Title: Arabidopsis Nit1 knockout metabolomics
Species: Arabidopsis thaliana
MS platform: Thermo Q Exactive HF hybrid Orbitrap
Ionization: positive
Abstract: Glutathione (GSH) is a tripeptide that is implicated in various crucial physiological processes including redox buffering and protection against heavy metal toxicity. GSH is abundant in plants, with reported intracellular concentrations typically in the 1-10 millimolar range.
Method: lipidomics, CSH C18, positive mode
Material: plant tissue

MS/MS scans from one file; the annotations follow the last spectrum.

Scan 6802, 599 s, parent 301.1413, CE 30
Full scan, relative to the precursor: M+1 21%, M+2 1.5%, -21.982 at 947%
217.904/6 245.079/6 [C12H14NaO4+] 301.142/999 [C16H22NaO4+ precursor]
Scan 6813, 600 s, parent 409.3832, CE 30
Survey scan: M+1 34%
81.070/459 [C6H9+] 95.086/658 [C7H11+] 107.086/415 [C8H11+] 109.101/750 [C8H13+] 121.101/434 123.117/397 [C9H15+] 135.117/432 [C10H15+] 149.133/562 [C11H17+] 203.180/436 [C15H23+] 409.384/999 [C30H49+ precursor]
Scan 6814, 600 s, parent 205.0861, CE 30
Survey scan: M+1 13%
149.023/999 [C8H5O3+]
Scan 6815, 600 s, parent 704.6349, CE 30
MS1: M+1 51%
81.070/378 [C6H9+] 95.086/642 [C7H11+] 109.101/719 [C8H13+] 121.101/359 123.117/343 [C9H15+] 135.117/404 [C10H15+] 149.133/539 [C11H17+] 191.179/419 [C14H23+] 203.180/679 [C15H23+] 409.383/999 [C30H49+]
Scan 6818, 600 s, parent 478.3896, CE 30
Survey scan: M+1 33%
81.070/51 [C6H9+] 88.112/999 [C5H14N+] 95.085/22 109.101/23 304.220/28
Scan 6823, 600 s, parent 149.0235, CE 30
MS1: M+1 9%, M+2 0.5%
93.034/23 [C6H5O+] 111.044/5 121.029/222 [C7H5O2+] 121.039/40 142.977/5 149.024/999 [C8H5O3+ precursor]
Scan 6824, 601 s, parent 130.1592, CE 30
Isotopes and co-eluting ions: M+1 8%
74.097/110 [C4H12N+] 88.112/539 [C5H14N+] 130.159/999 [C8H20N+ precursor]
Scan 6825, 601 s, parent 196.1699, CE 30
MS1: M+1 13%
81.070/5 [C6H9+] 84.045/9 [C4H6NO+] 95.086/7 [C7H11+] 196.170/999 [C12H22NO+ precursor]
Scan 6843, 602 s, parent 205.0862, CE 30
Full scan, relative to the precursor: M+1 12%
149.023/999 [C8H5O3+]
Scan 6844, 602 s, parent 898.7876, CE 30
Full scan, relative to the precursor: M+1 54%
81.070/596 [C6H9+] 83.086/174 [C6H11+] 93.070/198 [C7H9+] 95.086/557 [C7H11+] 97.101/158 [C7H13+] 109.101/280 [C8H13+] 121.101/192 123.117/155 [C9H15+] 599.504/624 [C39H67O4+] 601.519/999 [C39H69O4+]
Scan 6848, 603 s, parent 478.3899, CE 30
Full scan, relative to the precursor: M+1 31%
88.112/999 [C5H14N+]
Scan 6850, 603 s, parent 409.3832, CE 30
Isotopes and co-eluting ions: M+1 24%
81.070/287 [C6H9+] 95.086/434 [C7H11+] 97.101/199 [C7H13+] 107.086/210 [C8H11+] 109.101/380 [C8H13+] 121.101/225 123.116/202 [C9H15+] 149.132/237 [C11H17+] 175.148/227 [C13H19+] 409.383/999 [C30H49+ precursor]
Scan 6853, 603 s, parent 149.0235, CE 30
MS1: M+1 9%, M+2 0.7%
93.034/24 [C6H5O+] 111.044/10 121.029/226 [C7H5O2+] 121.039/43 149.023/999 [C8H5O3+ precursor]
Scan 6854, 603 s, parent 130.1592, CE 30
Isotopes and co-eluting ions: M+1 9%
74.097/95 [C4H12N+] 86.097/13 88.112/490 [C5H14N+] 130.159/999 [C8H20N+ precursor]
Scan 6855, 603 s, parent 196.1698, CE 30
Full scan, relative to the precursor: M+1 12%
81.070/6 [C6H9+] 84.045/7 [C4H6NO+] 95.085/7 [C7H11+] 196.170/999 [C12H22NO+ precursor]
Scan 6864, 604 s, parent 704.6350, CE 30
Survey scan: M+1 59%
81.070/270 [C6H9+] 95.086/385 [C7H11+] 97.101/348 [C7H13+] 109.101/415 [C8H13+] 149.133/272 [C11H17+] 163.148/245 [C12H19+] 229.195/280 [C17H25+] 311.273/367 [C23H35+] 327.305/361 [C24H39+] 409.383/999 [C30H49+]
Scan 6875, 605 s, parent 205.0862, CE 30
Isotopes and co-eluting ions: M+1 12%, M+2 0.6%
121.029/20 149.023/999 [C8H5O3+]
Scan 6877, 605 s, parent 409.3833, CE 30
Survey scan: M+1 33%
81.070/186 [C6H9+] 95.086/263 [C7H11+] 97.101/244 [C7H13+] 109.101/279 [C8H13+] 121.101/170 175.148/214 [C13H19+] 229.195/185 [C17H25+] 311.273/190 [C23H35+] 327.305/184 [C24H39+] 409.383/999 [C30H49+ precursor]
Scan 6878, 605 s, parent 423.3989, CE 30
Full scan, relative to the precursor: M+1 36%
81.070/503 [C6H9+] 95.086/806 [C7H11+] 109.101/797 [C8H13+] 121.101/398 123.117/502 [C9H15+] 135.117/406 [C10H15+] 149.133/613 [C11H17+] 163.148/438 [C12H19+] 203.180/400 [C15H23+] 423.399/999 [C31H51+ precursor]
Scan 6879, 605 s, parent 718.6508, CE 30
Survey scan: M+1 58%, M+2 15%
81.070/603 [C6H9+] 95.086/984 [C7H11+] 109.101/964 [C8H13+] 121.101/500 123.117/702 [C9H15+] 135.117/542 [C10H15+] 149.133/705 [C11H17+] 163.148/562 [C12H19+] 203.180/730 [C15H23+] 423.399/999 [C31H51+]

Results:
6802 (301.1413): Ion formula C16H22NaO4+; adduct and structure open. Estimated probability 0.99.
Possible structures for C16H22O4 [M+Na]+ (probability): Dibutyl phthalate, CCCCOC(=O)c1ccccc1C(=O)OCCCC: 0.11 | none of these: 0.89
6813 (409.3832): Ion formula C30H49+; adduct and structure open.
6814 (205.0861): Ion formula C12H13O3+; adduct and structure open.
6815 (704.6349): C48H82NO2+; most likely C48H78O2 as [M+NH4]+. No structure assigned.
Possible structures for C48H78O2 [M+NH4]+ (probability): CCC=CCC=CCC=CCCCCCCCC(=O)OC1CCC23CC24CCC2(C)C(C(C)CCC=C(C)C)CCC2(C)C4CCC3C1(C)C: 0.11 | C=C(C)C1CCC2(C)CCC3(C)C(CCC4C5(C)CCC(OC(=O)CCCCCCCC=CCC=CCC=CCC)C(C)(C)C5CCC43C)C12: 0.11 | CCC=CCC=CCC=CCCCCCCCC(=O)OC1CCC2(C)C3=C(CCC2C1(C)C)C1(C)CCC(C(C)CCC=C(C)C)C1(C)CC3: 0.08 | none of these: 0.70
6818 (478.3896): Ion formula C29H52NO4+; adduct and structure open.
6823 (149.0235): Ion formula C8H5O3+; adduct and structure open. Estimated probability 1.00.
6824 (130.1592): Ion formula C8H20N+; adduct and structure open. Estimated probability 1.00.
6825 (196.1699): Ion formula C12H22NO+; adduct and structure open.
6843 (205.0862): Ion formula C12H13O3+; adduct and structure open.
6844 (898.7876): Lipid: TG 54:5 (C57H100O6, [M+NH4]+).
6848 (478.3899): Ion formula C29H52NO4+; adduct and structure open.
6850 (409.3832): Ion formula C30H49+; adduct and structure open. Estimated probability 1.00.
6853 (149.0235): Ion formula C8H5O3+; adduct and structure open.
6854 (130.1592): Ion formula C8H20N+; adduct and structure open. Likely class: Organonitrogen compounds.
6855 (196.1698): Ion formula C12H22NO+; adduct and structure open. Estimated probability 1.00.
6864 (704.6350): C48H82NO2+; most likely C48H78O2 as [M+NH4]+. No structure assigned.
Possible structures for C48H78O2 [M+NH4]+ (probability): C=C(CCC(C)C1CCC2(C)C3CCC4C(C)C(OC(=O)CCCCCCCC=CCC=CCC=CCC)CCC45CC35CCC12C)C(C)C: 0.08 | C=C(C)C(CC)CCC(C)C1CCC2=C3CCC4C(C)C(OC(=O)CCCCCCCC=CCC=CCC=CCC)CCC4(C)C3CCC21C (in silico): 0.04 | none of these: 0.88
6875 (205.0862): Ion formula C12H13O3+; adduct and structure open.
6877 (409.3833): Ion formula C30H49+; adduct and structure open. Likely class: Steroids and steroid derivatives. Estimated probability 1.00.
6878 (423.3989): Ion formula C31H51+; adduct and structure open. May be an in-source fragment. Estimated probability 0.92.
6879 (718.6508): C49H84NO2+; most likely C49H80O2 as [M+NH4]+. No structure assigned.
Possible structures for C49H80O2 [M+NH4]+ (probability): C=C(CCC(C)C1CCC2(C)C3CCC4C(C)(C)C(OC(=O)CCCCCCCC=CCC=CCC=CCC)CCC45CC35CCC12C)C(C)C (in silico): 0.18 | CCC=CCC=CCC=CCCCCCCCC(=O)OC1CCC2(C)C3=C(CCC2C1C)C1(C)CCC(C(C)CCC(CC)=C(C)C)C1(C)CC3: 0.03 | none of these: 0.79
